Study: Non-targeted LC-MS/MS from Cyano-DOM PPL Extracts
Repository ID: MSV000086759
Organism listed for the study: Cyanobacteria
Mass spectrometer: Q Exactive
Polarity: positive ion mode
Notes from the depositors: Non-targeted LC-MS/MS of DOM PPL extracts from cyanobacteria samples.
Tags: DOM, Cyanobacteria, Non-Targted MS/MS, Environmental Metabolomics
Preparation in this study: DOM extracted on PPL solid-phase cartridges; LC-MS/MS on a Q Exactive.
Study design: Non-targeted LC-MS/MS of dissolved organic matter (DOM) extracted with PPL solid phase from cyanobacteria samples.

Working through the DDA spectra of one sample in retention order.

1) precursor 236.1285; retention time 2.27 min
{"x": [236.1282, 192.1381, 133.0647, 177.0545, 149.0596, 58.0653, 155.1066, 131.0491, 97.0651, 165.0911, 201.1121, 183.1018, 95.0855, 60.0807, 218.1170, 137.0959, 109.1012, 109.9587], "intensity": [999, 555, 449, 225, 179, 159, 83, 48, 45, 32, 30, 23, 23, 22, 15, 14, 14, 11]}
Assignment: The ion is C13H18NO3+. Estimated probability 0.99.
Fragment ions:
- 58.0653 C3H8N+ loss of C10H10O3
- 95.0855 C7H11+ loss of C6H7NO3
- 97.0651 C6H9O+ loss of C7H9NO2
- 131.0491 C9H7O+ loss of C4H11NO2
- 133.0647 C9H9O+ loss of C4H9NO2
- 149.0596 C9H9O2+ loss of C4H9NO
- 155.1066 C9H15O2+ loss of C4H3NO
- 165.0911 C10H13O2+ loss of C3H5NO
- 177.0545 C10H9O3+ loss of C3H9N
- 183.1018 C10H15O3+ loss of C3H3N
- 192.1381 C12H18NO+ loss of CO2
- 236.1282 C13H18NO3+ (precursor)

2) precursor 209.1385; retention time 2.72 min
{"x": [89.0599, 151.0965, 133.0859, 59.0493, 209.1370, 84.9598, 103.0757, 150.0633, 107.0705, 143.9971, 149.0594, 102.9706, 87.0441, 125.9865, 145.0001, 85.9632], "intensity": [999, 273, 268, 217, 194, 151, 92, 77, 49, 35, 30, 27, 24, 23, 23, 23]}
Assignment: Ion C9H21O5+, likely [M+H]+ of C9H20O5; structure open. Estimated probability 0.97.
Candidates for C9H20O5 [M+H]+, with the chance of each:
- 2-[2-[2-(2-hydroxyethoxy)ethoxy]ethoxy]propan-1-ol, CC(CO)OCCOCCOCCO (in silico) (0.16)
- COCCOCCOCCOCCO (0.06)
- not listed (0.78)
Fragment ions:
- 59.0493 C3H7O+ loss of C6H14O4
- 89.0599 C4H9O2+ loss of C5H12O3
- 103.0757 C5H11O2+ loss of C4H10O3
- 107.0705 C4H11O3+ loss of C5H10O2
- 151.0965 C6H15O4+ loss of C3H6O
- 209.1370 C9H21O5+ (precursor)

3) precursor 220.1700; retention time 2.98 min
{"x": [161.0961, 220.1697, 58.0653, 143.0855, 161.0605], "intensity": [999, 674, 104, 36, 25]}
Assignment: The ion is C14H22NO+. Estimated probability 1.00.
Fragment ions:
- 58.0653 C3H8N+ loss of C11H14O
- 161.0961 C11H13O+ loss of C3H9N
- 220.1697 C14H22NO+ (precursor)

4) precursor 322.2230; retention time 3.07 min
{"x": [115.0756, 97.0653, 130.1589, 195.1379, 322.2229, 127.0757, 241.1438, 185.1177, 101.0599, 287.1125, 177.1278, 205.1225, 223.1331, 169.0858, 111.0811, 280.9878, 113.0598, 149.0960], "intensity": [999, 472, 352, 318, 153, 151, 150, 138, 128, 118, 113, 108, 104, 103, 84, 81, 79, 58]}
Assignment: The ion is C15H32NO6+. Estimated probability 0.97.
Fragment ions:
- 97.0653 C6H9O+
- 101.0599 C5H9O2+
- 111.0811 C7H11O+
- 113.0598 C6H9O2+
- 115.0756 C6H11O2+
- 127.0757 C7H11O2+ loss of C8H21NO4
- 149.0960 C10H13O+ loss of C5H19NO5
- 169.0858 C9H13O3+ loss of C6H19NO3
- 177.1278 C12H17O+ loss of C3H15NO5
- 195.1379 C12H19O2+ loss of C3H13NO4
- 205.1225 C13H17O2+ loss of C2H15NO4
- 223.1331 C13H19O3+ loss of C2H13NO3
- 241.1438 C13H21O4+ loss of C2H11NO2
- 322.2229 C15H32NO6+ (precursor)

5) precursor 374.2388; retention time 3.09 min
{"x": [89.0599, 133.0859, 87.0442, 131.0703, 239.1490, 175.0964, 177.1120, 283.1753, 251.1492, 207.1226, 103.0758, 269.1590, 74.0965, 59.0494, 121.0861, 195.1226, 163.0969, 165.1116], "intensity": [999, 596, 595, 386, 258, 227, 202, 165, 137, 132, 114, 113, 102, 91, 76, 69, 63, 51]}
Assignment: Ion C15H36NO9+, likely [M+NH4]+ of C15H32O9; structure open. Estimated probability 0.94.
Candidates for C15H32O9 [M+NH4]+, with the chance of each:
- OCCOCCOCCOCCOCCOCCOCC(O)CO (0.16)
- not listed (0.84)
Fragment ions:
- 59.0494 C3H7O+
- 87.0442 C4H7O2+
- 89.0599 C4H9O2+
- 103.0758 C5H11O2+
- 121.0861 C5H13O3+
- 131.0703 C6H11O3+
- 163.0969 C7H15O4+
- 165.1116 C7H17O4+
- 175.0964 C8H15O4+ loss of C7H21NO5
- 177.1120 C8H17O4+ loss of C7H19NO5
- 195.1226 C8H19O5+ loss of C7H17NO4
- 239.1490 C10H23O6+ loss of C5H13NO3
- 269.1590 C11H25O7+ loss of C4H11NO2
- 283.1753 C12H27O7+ loss of C3H9NO2

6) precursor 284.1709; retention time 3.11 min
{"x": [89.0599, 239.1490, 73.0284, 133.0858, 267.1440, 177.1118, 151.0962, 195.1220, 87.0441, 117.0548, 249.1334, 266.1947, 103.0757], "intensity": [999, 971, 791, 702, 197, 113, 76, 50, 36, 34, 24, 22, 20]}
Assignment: The ion is C11H26NO7+. Likely class: Carboxylic acids and derivatives. Estimated probability 0.96.
Fragment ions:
- 73.0284 C3H5O2+
- 89.0599 C4H9O2+ loss of C7H17NO5
- 151.0962 C6H15O4+ loss of C5H11NO3
- 177.1118 C8H17O4+ loss of C3H9NO3
- 195.1220 C8H19O5+ loss of C3H7NO2
- 239.1490 C10H23O6+ loss of CH3NO
- 267.1440 C11H23O7+ loss of NH3

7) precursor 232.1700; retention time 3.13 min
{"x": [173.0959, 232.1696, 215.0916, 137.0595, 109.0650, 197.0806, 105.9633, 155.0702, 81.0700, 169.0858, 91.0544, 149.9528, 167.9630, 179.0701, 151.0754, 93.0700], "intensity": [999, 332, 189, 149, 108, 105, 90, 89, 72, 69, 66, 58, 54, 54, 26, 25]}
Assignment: The ion is C15H22NO+. Estimated probability 1.00.
Fragment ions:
- 81.0700 C6H9+ loss of C9H13NO
- 91.0544 C7H7+ loss of C8H15NO
- 109.0650 C7H9O+ loss of C8H13N
- 173.0959 C12H13O+ loss of C3H9N
- 232.1696 C15H22NO+ (precursor)

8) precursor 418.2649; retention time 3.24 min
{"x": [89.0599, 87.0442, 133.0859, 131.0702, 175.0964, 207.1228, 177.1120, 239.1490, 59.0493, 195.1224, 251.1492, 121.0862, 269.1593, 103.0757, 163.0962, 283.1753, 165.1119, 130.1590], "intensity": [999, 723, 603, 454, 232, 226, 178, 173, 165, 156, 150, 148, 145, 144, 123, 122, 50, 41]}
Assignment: Ion C17H40NO10+, likely [M+NH4]+ of C17H36O10; structure open. Estimated probability 0.93.
Fragment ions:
- 59.0493 C3H7O+
- 87.0442 C4H7O2+
- 89.0599 C4H9O2+
- 103.0757 C5H11O2+
- 121.0862 C5H13O3+
- 131.0702 C6H11O3+
- 163.0962 C7H15O4+
- 165.1119 C7H17O4+
- 175.0964 C8H15O4+
- 177.1120 C8H17O4+
- 195.1224 C8H19O5+
- 207.1228 C9H19O5+
- 239.1490 C10H23O6+ loss of C7H17NO4
- 269.1593 C11H25O7+ loss of C6H15NO3
- 283.1753 C12H27O7+ loss of C5H13NO3

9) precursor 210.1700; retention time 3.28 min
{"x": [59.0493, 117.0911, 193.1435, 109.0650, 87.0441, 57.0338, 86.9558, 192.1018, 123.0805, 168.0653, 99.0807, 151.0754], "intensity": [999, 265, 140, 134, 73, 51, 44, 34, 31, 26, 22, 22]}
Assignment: Ion C9H24NO4+, likely [M+NH4]+ of C9H20O4; structure open. Estimated probability 0.94.
Candidates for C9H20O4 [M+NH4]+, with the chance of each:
- 1-[2-(2-hydroxypropoxy)propoxy]propan-2-ol, CC(O)COCC(C)OCC(C)O (0.14)
- 3-[3-(3-hydroxypropoxy)propoxy]propan-1-ol, OCCCOCCCOCCCO (0.12)
- 2-[2-(2-hydroxypropoxy)propoxy]propan-1-ol, CC(O)COC(C)COC(C)CO (0.07)
- not listed (0.67)
Fragment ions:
- 57.0338 C3H5O+ loss of C6H19NO3
- 59.0493 C3H7O+ loss of C6H17NO3
- 87.0441 C4H7O2+ loss of C5H17NO2
- 109.0650 C7H9O+ loss of C2H15NO3
- 117.0911 C6H13O2+ loss of C3H11NO2
- 193.1435 C9H21O4+ loss of NH3

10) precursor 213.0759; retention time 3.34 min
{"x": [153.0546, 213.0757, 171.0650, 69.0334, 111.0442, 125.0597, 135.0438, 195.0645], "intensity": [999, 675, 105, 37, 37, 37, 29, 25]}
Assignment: Ion C10H13O5+, likely [M+H]+ of C10H12O5; structure open. Estimated probability 0.96.
Candidates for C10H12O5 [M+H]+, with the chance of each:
- Asperlin, CC(=O)OC1C=CC(=O)OC1C1OC1C (0.36)
- (5-oxo-4,10-dioxatricyclo[5.2.1.02,6]decan-8-yl) acetate, CC(=O)OC1CC2OC1C1C(=O)OCC21 (0.04)
- CC(=O)OC1CC2OC(=O)CC2C1C=O (0.03)
- not listed (0.57)
Fragment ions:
- 153.0546 C8H9O3+ loss of C2H4O2
- 171.0650 C8H11O4+ loss of C2H2O
- 213.0757 C10H13O5+ (precursor)

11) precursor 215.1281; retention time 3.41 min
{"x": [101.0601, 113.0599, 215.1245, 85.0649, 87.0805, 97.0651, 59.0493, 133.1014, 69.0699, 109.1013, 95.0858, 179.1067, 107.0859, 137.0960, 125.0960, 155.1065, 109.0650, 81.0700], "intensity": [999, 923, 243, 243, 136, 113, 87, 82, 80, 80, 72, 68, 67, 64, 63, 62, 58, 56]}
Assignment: The ion is C11H19O4+. Estimated probability 1.00.
Fragment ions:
- 59.0493 C3H7O+ loss of C8H12O3
- 69.0699 C5H9+ loss of C6H10O4
- 81.0700 C6H9+ loss of C5H10O4
- 85.0649 C5H9O+ loss of C6H10O3
- 87.0805 C5H11O+ loss of C6H8O3
- 95.0858 C7H11+ loss of C4H8O4
- 97.0651 C6H9O+ loss of C5H10O3
- 101.0601 C5H9O2+ loss of C6H10O2
- 107.0859 C8H11+ loss of C3H8O4
- 109.0650 C7H9O+ loss of C4H10O3
- 109.1013 C8H13+ loss of C3H6O4
- 113.0599 C6H9O2+ loss of C5H10O2
- 125.0960 C8H13O+ loss of C3H6O3
- 137.0960 C9H13O+ loss of C2H6O3
- 155.1065 C9H15O2+ loss of C2H4O2
- 179.1067 C11H15O2+ loss of 2 H2O

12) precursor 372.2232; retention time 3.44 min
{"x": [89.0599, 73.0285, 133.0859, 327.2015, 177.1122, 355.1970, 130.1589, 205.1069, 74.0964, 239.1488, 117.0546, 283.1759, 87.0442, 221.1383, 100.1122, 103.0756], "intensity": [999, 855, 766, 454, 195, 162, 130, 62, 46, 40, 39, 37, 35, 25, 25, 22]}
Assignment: Ion C15H34NO9+, likely [M+NH4]+ of C15H30O9; structure open. Estimated probability 0.98.
Candidates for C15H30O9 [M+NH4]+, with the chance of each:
- O=COCCOCCOCCOCCOCCOCCOCCO (in silico) (0.22)
- O=C(O)CCOCCOCCOCCOCCOCCOCCO (0.05)
- not listed (0.73)
Fragment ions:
- 73.0285 C3H5O2+
- 89.0599 C4H9O2+
- 177.1122 C8H17O4+ loss of C7H17NO5
- 327.2015 C14H31O8+ loss of CH3NO
- 355.1970 C15H31O9+ loss of NH3

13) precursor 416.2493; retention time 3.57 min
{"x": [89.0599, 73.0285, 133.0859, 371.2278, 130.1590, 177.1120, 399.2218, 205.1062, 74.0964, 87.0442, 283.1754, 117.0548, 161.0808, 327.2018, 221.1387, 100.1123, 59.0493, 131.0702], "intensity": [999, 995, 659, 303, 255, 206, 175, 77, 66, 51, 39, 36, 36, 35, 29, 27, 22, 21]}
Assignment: The ion is C17H38NO10+. Likely class: Carboxylic acids and derivatives. Estimated probability 0.90.
Fragment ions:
- 73.0285 C3H5O2+
- 87.0442 C4H7O2+
- 89.0599 C4H9O2+
- 177.1120 C8H17O4+
- 205.1062 C9H17O5+
- 371.2278 C16H35O9+ loss of CH3NO
- 399.2218 C17H35O10+ loss of NH3

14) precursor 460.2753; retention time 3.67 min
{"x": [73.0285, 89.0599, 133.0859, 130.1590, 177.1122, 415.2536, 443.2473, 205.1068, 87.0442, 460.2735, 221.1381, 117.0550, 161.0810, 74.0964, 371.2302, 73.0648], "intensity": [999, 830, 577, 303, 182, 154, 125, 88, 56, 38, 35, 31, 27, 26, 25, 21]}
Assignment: The ion is C19H42NO11+. Estimated probability 0.96.
Fragment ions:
- 73.0285 C3H5O2+
- 87.0442 C4H7O2+
- 89.0599 C4H9O2+
- 177.1122 C8H17O4+
- 205.1068 C9H17O5+
- 415.2536 C18H39O10+ loss of CH3NO
- 443.2473 C19H39O11+ loss of NH3
- 460.2735 C19H42NO11+ (precursor)

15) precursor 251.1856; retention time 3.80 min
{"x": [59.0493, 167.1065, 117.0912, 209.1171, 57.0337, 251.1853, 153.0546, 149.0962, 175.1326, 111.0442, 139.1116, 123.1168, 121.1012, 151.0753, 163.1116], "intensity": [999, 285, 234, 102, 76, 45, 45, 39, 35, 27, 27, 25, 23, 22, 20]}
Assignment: Ion C12H27O5+, likely [M+H]+ of C12H26O5; structure open. Estimated probability 0.99.
Candidates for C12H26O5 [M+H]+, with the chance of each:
- Tetrapropylene glycol, CC(O)COC(C)COC(C)COC(C)CO (0.48)
- CC(O)COCC(C)OC(C)COCC(C)O (0.07)
- 3-[3-[3-(3-hydroxypropoxy)propoxy]propoxy]propan-1-ol, OCCCOCCCOCCCOCCCO (0.07)
- 1-[2-[2-(2-hydroxypropoxy)propoxy]propoxy]propan-2-ol, CC(O)COCC(C)OCC(C)OCC(C)O (0.03)
- not listed (0.35)
Fragment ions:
- 57.0337 C3H5O+ loss of C9H22O4
- 59.0493 C3H7O+ loss of C9H20O4
- 117.0912 C6H13O2+ loss of C6H14O3
- 167.1065 C10H15O2+ loss of C2H12O3
- 251.1853 C12H27O5+ (precursor)

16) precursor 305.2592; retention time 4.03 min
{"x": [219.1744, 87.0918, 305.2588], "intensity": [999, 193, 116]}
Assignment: Ion C19H33N2O+, likely [M+H]+ of C19H32N2O; structure open. Likely class: Benzene and substituted derivatives. Estimated probability 0.94.
Candidates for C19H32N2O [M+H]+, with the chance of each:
- 2,6-ditert-butyl-4-(piperazin-1-ylmethyl)phenol, CC(C)(C)c1cc(CN2CCNCC2)cc(C(C)(C)C)c1O (0.34)
- not listed (0.66)
Fragment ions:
- 87.0918 C4H11N2+
- 219.1744 C15H23O+ loss of C4H10N2
- 305.2588 C19H33N2O+ (precursor)

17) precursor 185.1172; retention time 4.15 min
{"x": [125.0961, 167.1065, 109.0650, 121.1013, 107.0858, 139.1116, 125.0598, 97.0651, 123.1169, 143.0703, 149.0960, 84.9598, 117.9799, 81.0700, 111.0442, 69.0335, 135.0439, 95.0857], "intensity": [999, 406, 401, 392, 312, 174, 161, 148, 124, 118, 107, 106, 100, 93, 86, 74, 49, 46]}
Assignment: The ion is C10H17O3+. Estimated probability 1.00.
Fragment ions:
- 69.0335 C4H5O+ loss of C6H12O2
- 81.0700 C6H9+ loss of C4H8O3
- 95.0857 C7H11+ loss of C3H6O3
- 97.0651 C6H9O+ loss of C4H8O2
- 107.0858 C8H11+ loss of C2H6O3
- 109.0650 C7H9O+ loss of C3H8O2
- 111.0442 C6H7O2+ loss of C4H10O
- 121.1013 C9H13+ loss of CH2O2 + H2O
- 123.1169 C9H15+ loss of CH2O3
- 125.0598 C7H9O2+ loss of C3H8O
- 125.0961 C8H13O+ loss of C2H4O2
- 139.1116 C9H15O+ loss of CH2O2
- 143.0703 C7H11O3+ loss of C3H6
- 149.0960 C10H13O+ loss of 2 H2O
- 167.1065 C10H15O2+ loss of H2O

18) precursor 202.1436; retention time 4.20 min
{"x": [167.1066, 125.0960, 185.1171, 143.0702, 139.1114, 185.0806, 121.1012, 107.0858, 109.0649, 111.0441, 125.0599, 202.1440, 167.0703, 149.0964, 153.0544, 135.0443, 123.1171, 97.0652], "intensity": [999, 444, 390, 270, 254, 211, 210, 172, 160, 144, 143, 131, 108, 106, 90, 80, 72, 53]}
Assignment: Ion C10H20NO3+, likely [M+NH4]+ of C10H16O3; structure open. Estimated probability 0.92.
Fragment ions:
- 97.0652 C6H9O+ loss of C4H11NO2
- 107.0858 C8H11+ loss of C2H9NO3
- 109.0649 C7H9O+ loss of C3H11NO2
- 111.0441 C6H7O2+ loss of C4H13NO
- 121.1012 C9H13+ loss of CH7NO3
- 123.1171 C9H15+ loss of CH5NO3
- 125.0599 C7H9O2+ loss of C3H11NO
- 125.0960 C8H13O+ loss of C2H7NO2
- 139.1114 C9H15O+ loss of CH5NO2
- 143.0702 C7H11O3+ loss of C3H9N
- 149.0964 C10H13O+ loss of 2 H2O + NH3
- 167.1066 C10H15O2+ loss of H2O + NH3
- 185.1171 C10H17O3+ loss of NH3
- 202.1440 C10H20NO3+ (precursor)

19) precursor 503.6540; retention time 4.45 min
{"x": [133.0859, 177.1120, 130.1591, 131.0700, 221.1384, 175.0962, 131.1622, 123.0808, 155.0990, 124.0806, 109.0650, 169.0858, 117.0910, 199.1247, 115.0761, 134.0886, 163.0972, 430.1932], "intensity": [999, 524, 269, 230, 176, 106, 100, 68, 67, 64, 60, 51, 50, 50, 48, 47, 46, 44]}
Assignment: No annotation.

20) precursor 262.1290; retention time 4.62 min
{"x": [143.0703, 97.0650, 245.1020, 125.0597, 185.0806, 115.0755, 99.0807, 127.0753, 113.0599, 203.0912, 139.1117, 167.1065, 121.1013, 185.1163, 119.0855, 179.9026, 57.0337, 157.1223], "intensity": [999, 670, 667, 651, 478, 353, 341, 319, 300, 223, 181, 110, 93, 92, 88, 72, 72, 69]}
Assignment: The ion is C11H20NO6+. Estimated probability 1.00.
Fragment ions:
- 57.0337 C3H5O+
- 97.0650 C6H9O+ loss of C5H11NO5
- 99.0807 C6H11O+ loss of C5H9NO5
- 113.0599 C6H9O2+ loss of C5H11NO4
- 115.0755 C6H11O2+ loss of C5H9NO4
- 119.0855 C9H11+ loss of C2H9NO6
- 121.1013 C9H13+ loss of C2H7NO6
- 125.0597 C7H9O2+ loss of C4H11NO4
- 127.0753 C7H11O2+ loss of C4H9NO4
- 139.1117 C9H15O+ loss of C2H5NO5
- 143.0703 C7H11O3+ loss of C4H9NO3
- 157.1223 C9H17O2+ loss of C2H3NO4
- 167.1065 C10H15O2+ loss of CH5NO4
- 185.0806 C9H13O4+ loss of C2H7NO2
- 185.1163 C10H17O3+ loss of CH3NO3
- 203.0912 C9H15O5+ loss of C2H5NO
- 245.1020 C11H17O6+ loss of NH3

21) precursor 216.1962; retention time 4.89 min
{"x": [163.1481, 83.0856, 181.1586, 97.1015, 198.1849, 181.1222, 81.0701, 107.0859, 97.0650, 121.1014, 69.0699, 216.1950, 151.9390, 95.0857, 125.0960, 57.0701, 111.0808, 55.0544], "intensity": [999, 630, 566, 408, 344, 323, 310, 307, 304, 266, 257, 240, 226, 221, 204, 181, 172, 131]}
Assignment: The ion is C12H26NO2+. Estimated probability 1.00.
Fragment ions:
- 55.0544 C4H7+ loss of C8H19NO2
- 57.0701 C4H9+ loss of C8H17NO2
- 69.0699 C5H9+ loss of C7H17NO2
- 81.0701 C6H9+ loss of C6H17NO2
- 83.0856 C6H11+ loss of C6H15NO2
- 95.0857 C7H11+ loss of C5H15NO2
- 97.0650 C6H9O+ loss of C6H17NO
- 97.1015 C7H13+ loss of C5H13NO2
- 107.0859 C8H11+ loss of C4H15NO2
- 111.0808 C7H11O+ loss of C5H15NO
- 121.1014 C9H13+ loss of C3H13NO2
- 163.1481 C12H19+ loss of 2 H2O + NH3
- 181.1586 C12H21O+ loss of H2O + NH3
- 198.1849 C12H24NO+ loss of H2O
- 216.1950 C12H26NO2+ (precursor)

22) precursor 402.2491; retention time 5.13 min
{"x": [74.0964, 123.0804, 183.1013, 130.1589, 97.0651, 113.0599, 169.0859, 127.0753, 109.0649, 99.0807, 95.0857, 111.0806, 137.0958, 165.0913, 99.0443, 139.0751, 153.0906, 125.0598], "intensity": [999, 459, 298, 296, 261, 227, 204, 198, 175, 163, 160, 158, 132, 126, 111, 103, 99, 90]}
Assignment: The ion is C20H36NO7+. Estimated probability 0.91.
Fragment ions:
- 95.0857 C7H11+
- 97.0651 C6H9O+
- 99.0443 C5H7O2+
- 99.0807 C6H11O+
- 109.0649 C7H9O+
- 111.0806 C7H11O+
- 113.0599 C6H9O2+
- 123.0804 C8H11O+
- 125.0598 C7H9O2+
- 127.0753 C7H11O2+
- 137.0958 C9H13O+
- 139.0751 C8H11O2+
- 153.0906 C9H13O2+
- 165.0913 C10H13O2+
- 169.0859 C9H13O3+
- 183.1013 C10H15O3+

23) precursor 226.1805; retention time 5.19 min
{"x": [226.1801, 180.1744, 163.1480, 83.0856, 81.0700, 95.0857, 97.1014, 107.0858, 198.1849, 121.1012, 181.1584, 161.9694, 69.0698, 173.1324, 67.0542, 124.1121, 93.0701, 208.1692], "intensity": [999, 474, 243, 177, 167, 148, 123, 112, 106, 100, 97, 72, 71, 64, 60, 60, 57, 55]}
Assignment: The ion is C13H24NO2+. Estimated probability 1.00.
Fragment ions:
- 67.0542 C5H7+ loss of C8H17NO2
- 69.0698 C5H9+ loss of C8H15NO2
- 81.0700 C6H9+ loss of C7H15NO2
- 83.0856 C6H11+ loss of C7H13NO2
- 93.0701 C7H9+ loss of C6H15NO2
- 95.0857 C7H11+ loss of C6H13NO2
- 97.1014 C7H13+ loss of C6H11NO2
- 107.0858 C8H11+ loss of C5H13NO2
- 121.1012 C9H13+ loss of C4H11NO2
- 124.1121 C8H14N+ loss of C5H10O2
- 163.1480 C12H19+ loss of CH5NO2
- 173.1324 C13H17+ loss of 2 H2O + NH3
- 180.1744 C12H22N+ loss of CH2O2
- 181.1584 C12H21O+ loss of CH3NO
- 198.1849 C12H24NO+ loss of CO
- 208.1692 C13H22NO+ loss of H2O
- 226.1801 C13H24NO2+ (precursor)

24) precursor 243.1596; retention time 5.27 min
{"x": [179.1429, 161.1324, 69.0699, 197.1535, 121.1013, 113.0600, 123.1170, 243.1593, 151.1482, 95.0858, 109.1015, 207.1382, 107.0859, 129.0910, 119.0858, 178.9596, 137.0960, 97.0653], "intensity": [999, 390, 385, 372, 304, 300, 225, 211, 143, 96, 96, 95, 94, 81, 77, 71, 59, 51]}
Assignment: The ion is C13H23O4+. Estimated probability 1.00.
Fragment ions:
- 69.0699 C5H9+ loss of C8H14O4
- 95.0858 C7H11+ loss of C6H12O4
- 97.0653 C6H9O+ loss of C7H14O3
- 107.0859 C8H11+ loss of C5H12O4
- 109.1015 C8H13+ loss of C5H10O4
- 113.0600 C6H9O2+ loss of C7H14O2
- 119.0858 C9H11+ loss of C4H12O4
- 121.1013 C9H13+ loss of C4H10O4
- 123.1170 C9H15+ loss of C4H8O4
- 129.0910 C7H13O2+ loss of C6H10O2
- 137.0960 C9H13O+ loss of C4H10O3
- 151.1482 C11H19+ loss of C2H4O4
- 161.1324 C12H17+ loss of CH6O4
- 179.1429 C12H19O+ loss of CH2O2 + H2O
- 197.1535 C12H21O2+ loss of CH2O2
- 207.1382 C13H19O2+ loss of 2 H2O
- 243.1593 C13H23O4+ (precursor)

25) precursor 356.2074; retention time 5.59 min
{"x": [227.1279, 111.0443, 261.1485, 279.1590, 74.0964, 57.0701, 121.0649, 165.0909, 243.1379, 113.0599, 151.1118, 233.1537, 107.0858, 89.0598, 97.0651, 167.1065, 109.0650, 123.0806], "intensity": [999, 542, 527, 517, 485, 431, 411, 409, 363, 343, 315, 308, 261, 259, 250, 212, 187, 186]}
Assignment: The ion is C18H30NO6+. Estimated probability 1.00.
Fragment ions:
- 57.0701 C4H9+
- 89.0598 C4H9O2+
- 97.0651 C6H9O+
- 107.0858 C8H11+
- 109.0650 C7H9O+
- 111.0443 C6H7O2+
- 113.0599 C6H9O2+
- 121.0649 C8H9O+
- 123.0806 C8H11O+
- 151.1118 C10H15O+
- 165.0909 C10H13O2+ loss of C8H17NO4
- 167.1065 C10H15O2+ loss of C8H15NO4
- 227.1279 C12H19O4+ loss of C6H11NO2
- 233.1537 C15H21O2+ loss of C3H9NO4
- 243.1379 C16H19O2+ loss of C2H11NO4
- 261.1485 C16H21O3+ loss of C2H9NO3
- 279.1590 C16H23O4+ loss of C2H7NO2

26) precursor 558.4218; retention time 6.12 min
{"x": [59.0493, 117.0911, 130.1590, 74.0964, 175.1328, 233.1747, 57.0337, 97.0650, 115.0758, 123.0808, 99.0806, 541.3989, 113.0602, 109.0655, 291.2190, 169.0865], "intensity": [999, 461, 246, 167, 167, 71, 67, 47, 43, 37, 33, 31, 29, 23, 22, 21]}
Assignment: The ion is C27H60NO10+. Likely class: Organooxygen compounds. Estimated probability 0.98.
Fragment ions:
- 57.0337 C3H5O+
- 59.0493 C3H7O+
- 97.0650 C6H9O+
- 115.0758 C6H11O2+
- 117.0911 C6H13O2+
- 175.1328 C9H19O3+
- 233.1747 C12H25O4+

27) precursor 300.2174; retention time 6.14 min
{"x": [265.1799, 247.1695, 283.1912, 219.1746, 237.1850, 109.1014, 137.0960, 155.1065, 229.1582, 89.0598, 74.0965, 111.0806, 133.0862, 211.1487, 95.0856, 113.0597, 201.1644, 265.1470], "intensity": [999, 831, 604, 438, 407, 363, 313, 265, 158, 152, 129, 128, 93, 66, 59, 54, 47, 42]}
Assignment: The ion is C16H30NO4+. Estimated probability 1.00.
Fragment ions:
- 95.0856 C7H11+
- 109.1014 C8H13+ loss of C8H17NO4
- 111.0806 C7H11O+ loss of C9H19NO3
- 113.0597 C6H9O2+ loss of C10H21NO2
- 137.0960 C9H13O+ loss of C7H17NO3
- 155.1065 C9H15O2+ loss of C7H15NO2
- 201.1644 C15H21+ loss of CH9NO4
- 211.1487 C16H19+ loss of H11NO4
- 219.1746 C15H23O+ loss of CH7NO3
- 229.1582 C16H21O+ loss of H9NO3
- 237.1850 C15H25O2+ loss of CH5NO2
- 247.1695 C16H23O2+ loss of 2 H2O + NH3
- 265.1799 C16H25O3+ loss of H2O + NH3
- 283.1912 C16H27O4+ loss of NH3

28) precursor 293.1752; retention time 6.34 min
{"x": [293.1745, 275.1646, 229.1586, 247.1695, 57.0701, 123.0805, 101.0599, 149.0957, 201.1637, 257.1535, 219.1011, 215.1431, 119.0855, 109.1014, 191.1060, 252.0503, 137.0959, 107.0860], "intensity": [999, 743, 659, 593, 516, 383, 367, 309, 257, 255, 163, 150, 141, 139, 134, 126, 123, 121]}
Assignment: The ion is C17H25O4+. Estimated probability 1.00.
Fragment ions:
- 57.0701 C4H9+
- 101.0599 C5H9O2+ loss of C12H16O2
- 107.0860 C8H11+ loss of C9H14O4
- 109.1014 C8H13+ loss of C9H12O4
- 119.0855 C9H11+ loss of C8H14O4
- 123.0805 C8H11O+ loss of C9H14O3
- 137.0959 C9H13O+ loss of C8H12O3
- 149.0957 C10H13O+ loss of C7H12O3
- 191.1060 C12H15O2+ loss of C5H10O2
- 201.1637 C15H21+ loss of C2H4O4
- 215.1431 C15H19O+ loss of C2H6O3
- 219.1011 C13H15O3+ loss of C4H10O
- 229.1586 C16H21O+ loss of CH2O2 + H2O
- 247.1695 C16H23O2+ loss of CH2O2
- 257.1535 C17H21O2+ loss of 2 H2O
- 275.1646 C17H23O3+ loss of H2O
- 293.1745 C17H25O4+ (precursor)

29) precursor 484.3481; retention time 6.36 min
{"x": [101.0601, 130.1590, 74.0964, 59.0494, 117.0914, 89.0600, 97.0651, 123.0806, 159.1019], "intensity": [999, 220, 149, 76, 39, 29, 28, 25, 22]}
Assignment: The ion is C23H50NO9+. Estimated probability 0.99.
Fragment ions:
- 59.0494 C3H7O+
- 101.0601 C5H9O2+

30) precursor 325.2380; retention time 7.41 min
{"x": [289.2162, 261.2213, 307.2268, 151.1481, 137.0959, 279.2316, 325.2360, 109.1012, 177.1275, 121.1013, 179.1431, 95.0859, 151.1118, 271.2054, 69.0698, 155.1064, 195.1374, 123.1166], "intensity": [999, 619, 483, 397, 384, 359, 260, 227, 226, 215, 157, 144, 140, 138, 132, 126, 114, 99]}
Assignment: Ion C19H33O4+, likely [M+H]+ of C19H32O4; structure open. Estimated probability 0.91.
Fragment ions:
- 69.0698 C5H9+
- 95.0859 C7H11+
- 109.1012 C8H13+
- 121.1013 C9H13+
- 123.1166 C9H15+
- 137.0959 C9H13O+ loss of C10H20O3
- 151.1118 C10H15O+ loss of C9H18O3
- 151.1481 C11H19+ loss of C8H14O4
- 155.1064 C9H15O2+ loss of C10H18O2
- 177.1275 C12H17O+ loss of C7H16O3
- 179.1431 C12H19O+ loss of C7H14O3
- 195.1374 C12H19O2+ loss of C7H14O2
- 261.2213 C18H29O+ loss of CH2O2 + H2O
- 271.2054 C19H27O+ loss of 3 H2O
- 279.2316 C18H31O2+ loss of CH2O2
- 289.2162 C19H29O2+ loss of 2 H2O
- 307.2268 C19H31O3+ loss of H2O
- 325.2360 C19H33O4+ (precursor)

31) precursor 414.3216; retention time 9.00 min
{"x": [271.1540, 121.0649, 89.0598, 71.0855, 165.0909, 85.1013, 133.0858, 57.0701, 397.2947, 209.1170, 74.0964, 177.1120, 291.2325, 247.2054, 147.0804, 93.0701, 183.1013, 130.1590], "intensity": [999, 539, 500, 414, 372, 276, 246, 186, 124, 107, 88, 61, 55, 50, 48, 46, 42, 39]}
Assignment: The ion is C23H44NO5+. Estimated probability 1.00.
Fragment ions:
- 57.0701 C4H9+
- 71.0855 C5H11+
- 85.1013 C6H13+
- 93.0701 C7H9+
- 121.0649 C8H9O+
- 147.0804 C10H11O+
- 165.0909 C10H13O2+
- 183.1013 C10H15O3+
- 209.1170 C12H17O3+
- 271.1540 C14H23O5+ loss of C9H21N
- 397.2947 C23H41O5+ loss of NH3
